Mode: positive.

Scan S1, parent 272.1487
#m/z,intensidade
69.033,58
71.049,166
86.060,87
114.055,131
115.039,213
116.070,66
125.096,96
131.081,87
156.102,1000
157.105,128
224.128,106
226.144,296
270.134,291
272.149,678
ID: Ion formula C13H22NO5+; adduct and structure open. Retention time: 323 s.
Assigned peaks: m/z 272.149 C13H22NO5+ (precursor) | m/z 226.144 C12H20NO3+ loss of CH2O2 | m/z 224.128 C12H18NO3+ loss of CH4O2 | m/z 156.102 C8H14NO2+ | m/z 125.096 C8H13O+ | m/z 116.070 C5H10NO2+ | m/z 115.039 C5H7O3+ | m/z 114.055 C5H8NO2+ | m/z 86.060 C4H8NO+ | m/z 71.049 C4H7O+ | m/z 69.033 C4H5O+

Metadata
Species: Burkholderia cenocepacia
Acquired on: impact II
Preparation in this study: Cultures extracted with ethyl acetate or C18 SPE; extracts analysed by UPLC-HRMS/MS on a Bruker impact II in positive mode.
Method: positive mode, impact II
Extract: C18 SPE
Genotype: wild type
Strain: K56-2
Medium: M9 minimal medium
Project: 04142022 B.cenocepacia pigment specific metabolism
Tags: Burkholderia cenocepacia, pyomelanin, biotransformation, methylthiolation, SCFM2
